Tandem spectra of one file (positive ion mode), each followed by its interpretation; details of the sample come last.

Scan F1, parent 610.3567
127.0867 <100> "C6H11N2O+"
155.0816 <76> "C7H11N2O2+"
286.1771 <54>
183.1495 <48> "C10H19N2O+"
229.1553 <43> "C11H21N2O3+"
86.0964 <42> "C5H12N+"
610.3591 <41> "precursor"
343.1984 <41> "C15H27N4O5+"
268.1664 <28> "C13H22N3O3+"
325.1877 <20> "C15H25N4O4+"
297.1927 <19> "C14H25N4O3+"
211.1445 <16> "C11H19N2O2+"
240.1712 <15> "C12H22N3O2+"
169.1338 <14> "C9H17N2O+"
440.2509 <14> "C20H34N5O6+ (C8H14N2O2 lost)"
250.1557 <13> "C13H20N3O2+"
226.1192 <13> "C10H16N3O3+"
354.2148 <12> "C16H28N5O4+"
Which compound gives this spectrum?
Ion C28H48N7O8+, likely [M+H]+ of C28H47N7O8; structure open. Likely class: Polypeptides. RT = 4.0 min

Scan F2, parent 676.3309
189.0872 <100> "C7H13N2O4+"
171.0767 <81> "C7H11N2O3+"
488.2507 <54>
284.1614 <47>
460.2563 <44>
188.1034 <43> "C7H14N3O3+"
472.2408 <37> "C20H34N5O8+"
86.0601 <34> "C4H8NO+"
256.1661 <19> "C12H22N3O3+"
143.0817 <18> "C6H11N2O2+"
86.0964 <16> "C5H12N+"
177.1026 <14> "C10H13N2O+"
341.1826 <13> "C15H25N4O5+"
375.1675 <12> "C18H23N4O5+"
120.0809 <11> "C8H10N+"
245.1655 <8> "C15H21N2O+"
313.1879 <7> "C14H25N4O4+"
302.1720 <6>
Identity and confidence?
Ion C31H46N7O10+, likely [M+H]+ of C31H45N7O10; structure open. Likely class: Carboxylic acids and derivatives. RT = 4.0 min

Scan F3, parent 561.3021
448.2166 <100> "C19H31N5NaO6+ (C6H11NO lost)"
561.3001 <83> "precursor"
274.1192 <22> "C14H16N3O3+"
246.1240 <17> "C13H16N3O2+"
351.1641 <16> "C14H24N4NaO5+"
86.0964 <15> "C5H12N+"
185.1650 <14> "C10H21N2O+"
245.0924 <11> "C13H13N2O3+"
159.0918 <10> "C10H11N2+"
349.1511 <8> "C16H21N4O5+"
262.1189 <7> "C13H16N3O3+"
213.1601 <7> "C11H21N2O2+"
187.0868 <6> "C11H11N2O+"
171.0766 <5> "C7H11N2O3+"
127.0867 <4> "C6H11N2O+"
318.1451 <4> "C16H20N3O4+"
300.1924 <4>
132.0808 <4>
What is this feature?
Ion C25H42N6NaO7+, likely [M+Na]+ of C25H42N6O7; structure open. Another ion of the same compound would help confirm this. RT = 4.0 min

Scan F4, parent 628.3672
189.0872 <100> "C7H13N2O4+"
143.1180 <67> "C7H15N2O+"
412.2932 <63> "C20H38N5O4+"
327.2034 <56> "C15H27N4O4+"
86.0964 <54> "C5H12N+"
440.2877 <53> "C21H38N5O5+ (C7H12N2O4 lost)"
211.1808 <36> "C12H23N2O+"
272.1612 <29>
299.2086 <25> "C14H27N4O3+"
341.2191 <24> "C16H29N4O4+"
313.2245 <22> "C15H29N4O3+"
228.1348 <20> "C10H18N3O3+"
86.0600 <20> "C4H8NO+"
225.1603 <20> "C12H21N2O2+"
171.1130 <19> "C8H15N2O2+"
239.1759 <19> "C13H23N2O2+"
338.2446 <16> "C18H32N3O3+"
171.0767 <14> "C7H11N2O3+"
Which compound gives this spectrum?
Ion C28H50N7O9+, likely [M+H]+ of C28H49N7O9; structure open. RT = 4.0 min

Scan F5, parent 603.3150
286.1405 <100> "C12H20N3O5+"
116.0707 <27> "C5H10NO2+"
120.0808 <26> "C8H10N+"
171.0767 <23> "C7H11N2O3+"
173.0924 <23> "C7H13N2O3+"
86.0601 <15> "C4H8NO+"
86.0964 <8> "C5H12N+"
127.0867 <8> "C6H11N2O+"
143.0816 <7> "C6H11N2O2+"
603.3163 <7> "precursor"
433.2093 <6> "C21H29N4O6+ (C8H14N2O2 lost)"
286.1740 <5>
155.0816 <4> "C7H11N2O2+"
183.1495 <4>
233.1291 <3>
456.2460 <3>
261.1240 <3>
279.1348 <3>
Annotation?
Ion C29H43N6O8+, likely [M+H]+ of C29H42N6O8; structure open. RT = 4.0 min

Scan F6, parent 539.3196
229.1552 <100> "C11H21N2O3+"
127.0866 <99> "C6H11N2O+"
286.1769 <64> "C13H24N3O4+"
155.0816 <59> "C7H11N2O2+"
539.3185 <32> "precursor"
311.1721 <20> "C14H23N4O4+"
236.1398 <16> "C12H18N3O2+"
254.1504 <13> "C12H20N3O3+"
72.0808 <12> "C4H10N+"
169.1337 <11> "C9H17N2O+"
283.1772 <9> "C13H23N4O3+"
226.1556 <5> "C11H20N3O2+"
212.1033 <4> "C9H14N3O3+"
268.1663 <4>
86.0964 <3>
269.1501 <3>
408.2248 <3>
521.3072 <3>
Best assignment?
Ion C25H43N6O7+, likely [M+H]+ of C25H42N6O7; structure open. RT = 4.0 min

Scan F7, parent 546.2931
229.1548 <100> "C11H21N2O3+"
127.0865 <32> "C6H11N2O+"
399.2238 <32> "C18H31N4O6+ (C9H9NO lost)"
86.0600 <31> "C4H8NO+"
286.1764 <31> "C13H24N3O4+"
120.0807 <30> "C8H10N+"
183.1492 <29> "C10H19N2O+"
546.2905 <22> "precursor"
233.1286 <21> "C13H17N2O2+"
155.0814 <19> "C7H11N2O2+"
261.1235 <15> "C14H17N2O3+"
268.1657 <14> "C13H22N3O3+"
171.0764 <13> "C7H11N2O3+"
86.0963 <9> "C5H12N+"
132.0654 <8> "C5H10NO3+"
387.2393 <8>
211.1442 <7> "C11H19N2O2+"
353.2177 <6> "C17H29N4O4+ (C10H11NO3 lost)"
What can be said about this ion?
Ion C27H40N5O7+, likely [M+H]+ of C27H39N5O7; structure open. Likely class: Carboxylic acids and derivatives. RT = 4.0 min

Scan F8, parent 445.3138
86.0964 <100> "C5H12N+"
99.0917 <72> "C5H11N2+"
427.3036 <31> "C20H39N6O4+ (H2O lost)"
409.2930 <26> "C20H37N6O3+ (2 H2O lost)"
367.2709 <14> "C19H35N4O3+ (CH6N2O2 lost)"
212.1762 <14> "C11H22N3O+"
100.0757 <13> "C5H10NO+"
142.0977 <12> "C6H12N3O+"
141.1136 <12> "C6H13N4+"
195.1495 <9> "C11H19N2O+"
128.1071 <7> "C7H14NO+"
237.1715 <7> "C12H21N4O+"
445.3125 <6> "precursor"
82.0652 <6> "C5H8N+"
98.0839 <5>
70.0652 <5> "C4H8N+"
72.0808 <4> "C4H10N+"
167.1546 <3>
Best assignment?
Ion C20H41N6O5+, likely [M+H]+ of C20H40N6O5; structure open. Likely class: Carboxylic acids and derivatives. RT = 4.0 min

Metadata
Sample origin: Burkholderia
Acquired on: Orbitrap ID-X
Study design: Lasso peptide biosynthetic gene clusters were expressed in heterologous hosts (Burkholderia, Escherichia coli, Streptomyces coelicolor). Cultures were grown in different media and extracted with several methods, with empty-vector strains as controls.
Medium: 2S4G
Method: Orbitrap ID-X LC-MS/MS
Extract: butanol
Project: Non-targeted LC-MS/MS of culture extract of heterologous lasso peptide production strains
